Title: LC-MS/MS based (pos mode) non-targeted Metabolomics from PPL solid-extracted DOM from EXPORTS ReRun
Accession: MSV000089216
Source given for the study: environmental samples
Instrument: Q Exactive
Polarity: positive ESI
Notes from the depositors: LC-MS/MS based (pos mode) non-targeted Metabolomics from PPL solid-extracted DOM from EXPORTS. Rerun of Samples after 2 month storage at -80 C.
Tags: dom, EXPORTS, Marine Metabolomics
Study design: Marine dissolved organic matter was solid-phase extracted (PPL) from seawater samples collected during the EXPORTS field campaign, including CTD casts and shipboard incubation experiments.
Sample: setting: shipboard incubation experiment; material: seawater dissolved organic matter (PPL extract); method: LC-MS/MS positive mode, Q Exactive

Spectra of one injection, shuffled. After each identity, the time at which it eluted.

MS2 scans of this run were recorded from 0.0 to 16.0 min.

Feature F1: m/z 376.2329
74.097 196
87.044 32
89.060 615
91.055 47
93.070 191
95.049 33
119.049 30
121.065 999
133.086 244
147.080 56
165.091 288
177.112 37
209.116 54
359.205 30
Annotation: The ion is C18H34NO7+. Class: Phenol ethers. (p = 1.00). Eluted at 5.8 min.
Fragment ions: 89.060 C4H9O2+ | 91.055 C7H7+ | 93.070 C7H9+ | 121.065 C8H9O+ | 133.086 C6H13O3+ | 147.080 C10H11O+ | 165.091 C10H13O2+

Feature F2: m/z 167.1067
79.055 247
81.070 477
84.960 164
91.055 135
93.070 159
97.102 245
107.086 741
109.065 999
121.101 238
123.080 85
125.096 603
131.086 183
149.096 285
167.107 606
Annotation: The ion is C10H15O2+. (p = 1.00). Eluted at 5.1 min.
Fragment ions: 79.055 C6H7+ (loss of C4H8O2) | 81.070 C6H9+ (loss of C4H6O2) | 91.055 C7H7+ (loss of C3H8O2) | 93.070 C7H9+ (loss of C3H6O2) | 97.102 C7H13+ (loss of C3H2O2) | 107.086 C8H11+ (loss of C2H4O2) | 109.065 C7H9O+ (loss of C3H6O) | 121.101 C9H13+ (loss of CH2O2) | 123.080 C8H11O+ (loss of C2H4O) | 125.096 C8H13O+ (loss of C2H2O) | 131.086 C10H11+ (loss of 2 H2O) | 149.096 C10H13O+ (loss of H2O) | 167.107 precursor

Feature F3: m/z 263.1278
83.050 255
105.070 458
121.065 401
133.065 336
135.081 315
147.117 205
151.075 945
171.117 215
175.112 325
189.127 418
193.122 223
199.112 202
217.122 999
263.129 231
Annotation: The ion is C15H19O4+. (p = 1.00). Eluted at 5.6 min.
Fragment ions: 83.050 C5H7O+ | 105.070 C8H9+ | 121.065 C8H9O+ | 133.065 C9H9O+ | 135.081 C9H11O+ | 147.117 C11H15+ | 151.075 C9H11O2+ | 171.117 C13H15+ (loss of C2H4O4) | 175.112 C12H15O+ (loss of C3H4O3) | 189.127 C13H17O+ (loss of C2H2O3) | 193.122 C12H17O2+ (loss of C3H2O2) | 199.112 C14H15O+ (loss of CH2O2 + H2O) | 217.122 C14H17O2+ (loss of CH2O2) | 263.129 precursor

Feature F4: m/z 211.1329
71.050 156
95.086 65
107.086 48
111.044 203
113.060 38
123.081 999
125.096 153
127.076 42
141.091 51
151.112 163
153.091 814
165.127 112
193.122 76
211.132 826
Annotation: The ion is C12H19O3+. (p = 1.00). Eluted at 6.0 min.
Fragment ions: 71.050 C4H7O+ | 95.086 C7H11+ | 107.086 C8H11+ | 111.044 C6H7O2+ | 123.081 C8H11O+ (loss of C4H8O2) | 125.096 C8H13O+ (loss of C4H6O2) | 127.076 C7H11O2+ (loss of C5H8O) | 141.091 C8H13O2+ (loss of C4H6O) | 151.112 C10H15O+ (loss of C2H4O2) | 153.091 C9H13O2+ (loss of C3H6O) | 165.127 C11H17O+ (loss of CH2O2) | 211.132 precursor

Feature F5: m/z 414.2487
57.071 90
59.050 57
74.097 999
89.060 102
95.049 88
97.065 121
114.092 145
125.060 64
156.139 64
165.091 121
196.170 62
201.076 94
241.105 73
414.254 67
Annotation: The ion is C21H36NO7+. (p = 0.95). Eluted at 5.1 min.
Fragment ions: 57.071 C4H9+ | 59.050 C3H7O+ | 74.097 C4H12N+ | 89.060 C4H9O2+ | 95.049 C6H7O+ | 97.065 C6H9O+ | 114.092 C6H12NO+ | 125.060 C7H9O2+ | 156.139 C9H18NO+ | 165.091 C10H13O2+ | 196.170 C12H22NO+ | 201.076 C9H13O5+ | 414.254 precursor

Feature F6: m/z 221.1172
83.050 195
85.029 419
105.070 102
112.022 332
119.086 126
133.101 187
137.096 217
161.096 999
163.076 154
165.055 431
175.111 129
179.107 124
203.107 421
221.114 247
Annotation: The ion is C13H17O3+. (p = 1.00). Eluted at 5.8 min.
Fragment ions: 83.050 C5H7O+ | 85.029 C4H5O2+ | 105.070 C8H9+ | 119.086 C9H11+ | 133.101 C10H13+ (loss of C3H4O3) | 137.096 C9H13O+ (loss of C4H4O2) | 161.096 C11H13O+ (loss of C2H4O2) | 163.076 C10H11O2+ (loss of C3H6O) | 165.055 C9H9O3+ (loss of C4H8) | 175.111 C12H15O+ (loss of CH2O2) | 179.107 C11H15O2+ (loss of C2H2O) | 203.107 C13H15O2+ (loss of H2O)

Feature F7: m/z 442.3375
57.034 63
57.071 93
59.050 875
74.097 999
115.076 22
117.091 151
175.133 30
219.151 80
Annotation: The ion is C21H48NO8+. Class: Organooxygen compounds. (p = 0.93). Eluted at 6.3 min.
Fragment ions: 57.034 C3H5O+ | 57.071 C4H9+ | 59.050 C3H7O+ | 117.091 C6H13O2+

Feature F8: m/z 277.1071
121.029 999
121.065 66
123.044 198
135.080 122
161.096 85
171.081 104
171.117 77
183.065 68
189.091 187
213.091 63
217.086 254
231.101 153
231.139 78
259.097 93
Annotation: The ion is C15H17O5+. (p = 0.99). Eluted at 5.1 min.
Fragment ions: 121.029 C7H5O2+ | 121.065 C8H9O+ | 123.044 C7H7O2+ | 135.080 C9H11O+ | 161.096 C11H13O+ | 171.081 C12H11O+ | 171.117 C13H15+ | 183.065 C9H11O4+ (loss of C6H6O) | 189.091 C12H13O2+ (loss of C3H4O3) | 213.091 C14H13O2+ (loss of CH2O2 + H2O) | 217.086 C13H13O3+ (loss of C2H4O2) | 259.097 C15H15O4+ (loss of H2O)

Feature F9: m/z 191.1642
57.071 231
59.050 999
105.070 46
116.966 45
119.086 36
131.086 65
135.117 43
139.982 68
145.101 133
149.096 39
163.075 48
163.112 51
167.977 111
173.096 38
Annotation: Likely formula C10H22O3 ([M+H]+, ion C10H23O3+). Class: Organooxygen compounds. (p = 0.94). Eluted at 6.0 min.
Fragment ions: 57.071 C4H9+ | 59.050 C3H7O+

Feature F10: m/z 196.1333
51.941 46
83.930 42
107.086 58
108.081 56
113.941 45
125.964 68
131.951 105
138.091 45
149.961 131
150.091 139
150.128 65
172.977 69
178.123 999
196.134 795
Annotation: The ion is C11H18NO2+. (p = 1.00). Eluted at 5.3 min.
Fragment ions: 107.086 C8H11+ (loss of C3H7NO2) | 108.081 C7H10N+ (loss of C4H8O2) | 138.091 C8H12NO+ (loss of C3H6O) | 150.091 C9H12NO+ (loss of C2H6O) | 150.128 C10H16N+ (loss of CH2O2) | 178.123 C11H16NO+ (loss of H2O) | 196.134 precursor

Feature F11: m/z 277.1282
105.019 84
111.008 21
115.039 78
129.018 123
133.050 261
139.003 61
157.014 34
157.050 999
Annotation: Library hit: Triethyl citrate; C12H20O7; [M+H]+; CCOC(=O)CC(O)(CC(=O)OCC)C(=O)OCC. A positional isomer or stereoisomer could give the same spectrum. (Carboxylic acids and derivatives). Eluted at 6.0 min.
Fragment ions: 105.019 C3H5O4+ | 111.008 C5H3O3+ | 115.039 C5H7O3+ | 129.018 C5H5O4+ | 133.050 C5H9O4+ | 157.050 C7H9O4+

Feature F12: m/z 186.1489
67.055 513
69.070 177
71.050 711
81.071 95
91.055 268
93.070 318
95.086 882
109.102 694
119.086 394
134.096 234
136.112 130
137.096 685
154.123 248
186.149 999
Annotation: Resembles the [M+H]+ spectrum of gabapentin (NCC1(CC(=O)O)CCCCC1, m/z 172.1332); the precursor differs by +CH2. So [M+H]+ of C10H19NO2. The link is tentative. Eluted at 5.0 min.
Fragment ions: 67.055 C5H7+ | 69.070 C5H9+ | 71.050 C4H7O+ | 81.071 C6H9+ | 91.055 C7H7+ (loss of C3H13NO2) | 93.070 C7H9+ (loss of C3H11NO2) | 95.086 C7H11+ (loss of C3H9NO2) | 109.102 C8H13+ (loss of C2H7NO2) | 119.086 C9H11+ (loss of CH9NO2) | 136.112 C9H14N+ (loss of CH6O2) | 137.096 C9H13O+ (loss of CH7NO) | 154.123 C9H16NO+ (loss of CH4O) | 186.149 precursor

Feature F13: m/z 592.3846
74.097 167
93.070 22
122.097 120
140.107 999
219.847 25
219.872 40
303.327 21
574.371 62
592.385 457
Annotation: The ion is C33H54NO8+. (p = 0.91). Eluted at 5.1 min.
Fragment ions: 74.097 C4H12N+ | 122.097 C8H12N+ | 140.107 C8H14NO+ | 592.385 precursor

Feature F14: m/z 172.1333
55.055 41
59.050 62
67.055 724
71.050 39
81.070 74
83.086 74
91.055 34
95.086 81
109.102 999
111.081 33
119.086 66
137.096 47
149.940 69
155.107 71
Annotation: The ion is C9H18NO2+. (p = 1.00). Eluted at 5.0 min.
Fragment ions: 55.055 C4H7+ | 59.050 C3H7O+ | 67.055 C5H7+ | 81.070 C6H9+ (loss of C3H9NO2) | 83.086 C6H11+ (loss of C3H7NO2) | 95.086 C7H11+ (loss of C2H7NO2) | 109.102 C8H13+ (loss of CH5NO2) | 119.086 C9H11+ (loss of 2 H2O + NH3) | 137.096 C9H13O+ (loss of H2O + NH3) | 155.107 C9H15O2+ (loss of NH3)

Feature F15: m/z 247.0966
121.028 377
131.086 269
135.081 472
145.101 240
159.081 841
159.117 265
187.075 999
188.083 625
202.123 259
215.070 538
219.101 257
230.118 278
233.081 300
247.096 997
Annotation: The ion is C14H15O4+. (p = 1.00). Eluted at 5.4 min.
Fragment ions: 121.028 C7H5O2+ | 131.086 C10H11+ | 135.081 C9H11O+ | 145.101 C11H13+ | 159.081 C11H11O+ (loss of C3H4O3) | 159.117 C12H15+ (loss of C2O4) | 187.075 C12H11O2+ (loss of C2H4O2) | 188.083 C12H12O2+• | 215.070 C13H11O3+ (loss of CH4O) | 233.081 C13H13O4+ (loss of CH2) | 247.096 precursor

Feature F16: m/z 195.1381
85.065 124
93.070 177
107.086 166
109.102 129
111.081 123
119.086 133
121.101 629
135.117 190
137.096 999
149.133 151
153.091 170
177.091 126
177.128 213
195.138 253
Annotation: The ion is C12H19O2+. (p = 1.00). Eluted at 5.9 min.
Fragment ions: 85.065 C5H9O+ | 93.070 C7H9+ | 107.086 C8H11+ (loss of C4H8O2) | 109.102 C8H13+ (loss of C4H6O2) | 111.081 C7H11O+ (loss of C5H8O) | 119.086 C9H11+ (loss of C3H8O2) | 121.101 C9H13+ (loss of C3H6O2) | 135.117 C10H15+ (loss of C2H4O2) | 137.096 C9H13O+ (loss of C3H6O) | 149.133 C11H17+ (loss of CH2O2) | 153.091 C9H13O2+ (loss of C3H6) | 177.128 C12H17O+ (loss of H2O) | 195.138 precursor

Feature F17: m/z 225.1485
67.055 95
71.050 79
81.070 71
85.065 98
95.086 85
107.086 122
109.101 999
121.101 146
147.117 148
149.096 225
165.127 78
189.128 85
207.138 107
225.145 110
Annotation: Level 3: related to the [M+H]+ ion of 7-methylidene-10-oxo-4-propan-2-ylundec-5-enoic acid, C=C(C=CC(CCC(=O)O)C(C)C)CCC(C)=O, with -C2H4 (-28.0313 Da). Likely C13H20O3, observed as [M+H]+. The link is tentative. Eluted at 6.3 min.
Fragment ions: 67.055 C5H7+ | 81.070 C6H9+ | 85.065 C5H9O+ | 95.086 C7H11+ | 107.086 C8H11+ | 109.101 C8H13+ | 121.101 C9H13+ | 147.117 C11H15+ (loss of C2H6O3) | 149.096 C10H13O+ (loss of C3H8O2) | 165.127 C11H17O+ (loss of C2H4O2) | 189.128 C13H17O+ (loss of 2 H2O) | 207.138 C13H19O2+ (loss of H2O)

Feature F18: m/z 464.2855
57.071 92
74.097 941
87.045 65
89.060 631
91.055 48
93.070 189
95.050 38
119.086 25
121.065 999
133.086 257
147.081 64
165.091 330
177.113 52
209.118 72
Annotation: The ion is C22H42NO9+. Class: Phenol ethers. (p = 0.92). Eluted at 6.1 min.
Fragment ions: 57.071 C4H9+ | 87.045 C4H7O2+ | 89.060 C4H9O2+ | 91.055 C7H7+ | 93.070 C7H9+ | 121.065 C8H9O+ | 133.086 C6H13O3+ | 147.081 C10H11O+ | 165.091 C10H13O2+ | 177.113 C8H17O4+ | 209.118 C12H17O3+

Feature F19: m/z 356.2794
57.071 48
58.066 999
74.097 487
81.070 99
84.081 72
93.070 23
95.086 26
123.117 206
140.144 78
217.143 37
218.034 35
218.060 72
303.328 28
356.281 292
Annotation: Likely formula C20H37NO4 ([M+H]+, ion C20H38NO4+). Class: Fatty Acyls. (p = 0.97). Eluted at 6.0 min.
Chance of each structure for C20H37NO4 [M+H]+: 11% COC(=O)CCCCCCCCC(=O)OC1CC(C)(C)NC(C)(C)C1 (in silico) | 3% CCC(C)(CC(C)(C)C(=O)OC)C(=O)OC1CC(C)(C)NC(C)(C)C1 | 86% not listed
Fragment ions: 57.071 C4H9+ | 58.066 C3H8N+ | 74.097 C4H12N+ | 81.070 C6H9+ | 84.081 C5H10N+ | 123.117 C9H15+ | 140.144 C9H18N+ | 356.281 precursor

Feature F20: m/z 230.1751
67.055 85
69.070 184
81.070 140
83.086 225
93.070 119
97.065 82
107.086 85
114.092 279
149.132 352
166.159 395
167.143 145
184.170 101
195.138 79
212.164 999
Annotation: Likely formula C12H23NO3 ([M+H]+, ion C12H24NO3+). Class: Fatty Acyls. (p = 0.96). Eluted at 6.0 min.
Chance of each structure for C12H23NO3 [M+H]+: 21% 12-amino-12-oxododecanoic acid, NC(=O)CCCCCCCCCCC(=O)O (in silico) | 79% not listed
Fragment ions: 67.055 C5H7+ | 69.070 C5H9+ | 81.070 C6H9+ | 83.086 C6H11+ | 93.070 C7H9+ | 97.065 C6H9O+ | 107.086 C8H11+ | 114.092 C6H12NO+ | 149.132 C11H17+ (loss of CH7NO3) | 166.159 C11H20N+ (loss of CH2O2 + H2O) | 167.143 C11H19O+ (loss of CH5NO2) | 184.170 C11H22NO+ (loss of CH2O2) | 195.138 C12H19O2+ (loss of H2O + NH3) | 212.164 C12H22NO2+ (loss of H2O)

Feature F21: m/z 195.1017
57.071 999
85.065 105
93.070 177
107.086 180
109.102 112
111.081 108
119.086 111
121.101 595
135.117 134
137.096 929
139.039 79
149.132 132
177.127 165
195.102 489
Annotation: Likely formula C11H14O3 ([M+H]+, ion C11H15O3+). (p = 0.96). Eluted at 6.0 min.
Fragment ions: 57.071 C4H9+ | 85.065 C5H9O+ | 93.070 C7H9+ | 107.086 C8H11+ (loss of C3H4O3) | 109.102 C8H13+ (loss of C3H2O3) | 111.081 C7H11O+ (loss of C4H4O2) | 119.086 C9H11+ (loss of C2H4O3) | 121.101 C9H13+ (loss of C2H2O3) | 137.096 C9H13O+ (loss of C2H2O2) | 139.039 C7H7O3+ (loss of C4H8) | 195.102 precursor

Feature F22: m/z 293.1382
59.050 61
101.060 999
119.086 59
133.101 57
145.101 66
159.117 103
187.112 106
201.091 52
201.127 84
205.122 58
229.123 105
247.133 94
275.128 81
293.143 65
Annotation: The ion is C16H21O5+. (p = 0.99). Eluted at 5.3 min.
Fragment ions: 59.050 C3H7O+ | 101.060 C5H9O2+ | 119.086 C9H11+ | 133.101 C10H13+ | 145.101 C11H13+ | 159.117 C12H15+ | 187.112 C13H15O+ | 201.091 C13H13O2+ (loss of C3H8O3) | 201.127 C14H17O+ (loss of C2H4O4) | 205.122 C13H17O2+ (loss of C3H4O3) | 229.123 C15H17O2+ (loss of CH2O2 + H2O) | 247.133 C15H19O3+ (loss of CH2O2) | 275.128 C16H19O4+ (loss of H2O) | 293.143 precursor

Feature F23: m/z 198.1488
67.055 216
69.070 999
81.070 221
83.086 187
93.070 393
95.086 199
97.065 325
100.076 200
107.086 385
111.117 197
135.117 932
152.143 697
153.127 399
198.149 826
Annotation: The ion is C11H20NO2+. (p = 1.00). Eluted at 5.2 min.
Fragment ions: 67.055 C5H7+ | 69.070 C5H9+ | 81.070 C6H9+ | 83.086 C6H11+ | 93.070 C7H9+ | 95.086 C7H11+ | 97.065 C6H9O+ | 100.076 C5H10NO+ (loss of C6H10O) | 107.086 C8H11+ (loss of C3H9NO2) | 111.117 C8H15+ (loss of C3H5NO2) | 135.117 C10H15+ (loss of CH5NO2) | 152.143 C10H18N+ (loss of CH2O2) | 153.127 C10H17O+ (loss of CH3NO) | 198.149 precursor

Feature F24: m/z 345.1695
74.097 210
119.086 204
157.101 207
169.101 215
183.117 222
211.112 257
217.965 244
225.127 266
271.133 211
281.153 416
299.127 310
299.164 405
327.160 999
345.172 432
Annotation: The ion is C20H25O5+. (p = 1.00). Eluted at 5.0 min.
Fragment ions: 119.086 C9H11+ | 169.101 C13H13+ | 183.117 C14H15+ | 211.112 C15H15O+ | 225.127 C16H17O+ | 327.160 C20H23O4+ (loss of H2O) | 345.172 precursor

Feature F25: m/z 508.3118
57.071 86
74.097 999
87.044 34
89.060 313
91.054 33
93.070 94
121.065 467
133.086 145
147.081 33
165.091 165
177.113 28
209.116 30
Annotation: The ion is C24H46NO10+. Class: Phenol ethers. (p = 0.94). Eluted at 6.3 min.
Fragment ions: 57.071 C4H9+ | 89.060 C4H9O2+ | 93.070 C7H9+ | 121.065 C8H9O+ | 133.086 C6H13O3+ | 165.091 C10H13O2+

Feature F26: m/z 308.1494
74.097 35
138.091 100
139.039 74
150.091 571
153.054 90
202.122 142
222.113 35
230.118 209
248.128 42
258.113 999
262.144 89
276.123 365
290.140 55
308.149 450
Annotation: Likely formula C16H21NO5 ([M+H]+, ion C16H22NO5+). (p = 0.91). Eluted at 5.0 min.
Fragment ions: 138.091 C8H12NO+ | 139.039 C7H7O3+ | 150.091 C9H12NO+ | 153.054 C8H9O3+ | 230.118 C14H16NO2+ (loss of C2H6O3) | 248.128 C14H18NO3+ (loss of C2H4O2) | 258.113 C15H16NO3+ (loss of CH6O2) | 262.144 C15H20NO3+ (loss of CH2O2) | 276.123 C15H18NO4+ (loss of CH4O) | 290.140 C16H20NO4+ (loss of H2O) | 308.149 precursor

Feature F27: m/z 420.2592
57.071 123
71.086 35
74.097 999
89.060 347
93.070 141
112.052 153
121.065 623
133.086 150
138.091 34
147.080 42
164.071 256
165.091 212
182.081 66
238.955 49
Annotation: The ion is C20H38NO8+. Class: Phenol ethers. (p = 0.99). Eluted at 6.0 min.
Fragment ions: 57.071 C4H9+ | 89.060 C4H9O2+ | 93.070 C7H9+ | 121.065 C8H9O+ | 133.086 C6H13O3+ | 147.080 C10H11O+ | 164.071 C9H10NO2+ | 165.091 C10H13O2+ | 182.081 C9H12NO3+

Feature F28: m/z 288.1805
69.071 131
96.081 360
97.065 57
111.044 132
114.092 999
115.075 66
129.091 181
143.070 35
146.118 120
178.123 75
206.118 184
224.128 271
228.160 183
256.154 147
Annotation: Likely formula C14H25NO5 ([M+H]+, ion C14H26NO5+). Class: Fatty Acyls. (p = 1.00). Eluted at 5.4 min.
Chance of each structure for C14H25NO5 [M+H]+: 10% COC(=O)CCCCCNC(=O)CCCCCC(=O)O (in silico) | 5% COC(=O)CCCCCNC(=O)CCCCC(=O)OC (in silico) | 85% not listed
Fragment ions: 69.071 C5H9+ | 96.081 C6H10N+ | 97.065 C6H9O+ | 111.044 C6H7O2+ | 114.092 C6H12NO+ | 115.075 C6H11O2+ | 129.091 C7H13O2+ | 146.118 C7H16NO2+ | 178.123 C11H16NO+ | 206.118 C12H16NO2+ (loss of C2H10O3) | 224.128 C12H18NO3+ (loss of C2H8O2) | 228.160 C12H22NO3+ (loss of C2H4O2) | 256.154 C13H22NO4+ (loss of CH4O)

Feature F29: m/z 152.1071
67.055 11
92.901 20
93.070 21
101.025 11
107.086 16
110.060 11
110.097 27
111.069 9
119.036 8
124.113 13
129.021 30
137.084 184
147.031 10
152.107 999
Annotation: Likely formula C9H13NO ([M+H]+, ion C9H14NO+). (p = 0.72). Eluted at 5.7 min.
Fragment ions: 67.055 C5H7+ (loss of C4H7NO) | 93.070 C7H9+ (loss of C2H5NO) | 107.086 C8H11+ (loss of CH3NO) | 110.060 C6H8NO+ (loss of C3H6) | 110.097 C7H12N+ (loss of C2H2O) | 124.113 C8H14N+ (loss of CO) | 137.084 C8H11NO+• | 152.107 precursor

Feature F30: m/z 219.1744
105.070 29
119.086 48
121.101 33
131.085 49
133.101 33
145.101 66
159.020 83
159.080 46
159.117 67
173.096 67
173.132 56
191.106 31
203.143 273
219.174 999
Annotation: The ion is C15H23O+. (p = 1.00). Eluted at 5.2 min.
Fragment ions: 105.070 C8H9+ | 119.086 C9H11+ | 121.101 C9H13+ (loss of C6H10O) | 131.085 C10H11+ (loss of C5H12O) | 133.101 C10H13+ (loss of C5H10O) | 145.101 C11H13+ (loss of C4H10O) | 159.117 C12H15+ (loss of C3H8O) | 173.132 C13H17+ (loss of C2H6O) | 203.143 C14H19O+ (loss of CH4) | 219.174 precursor
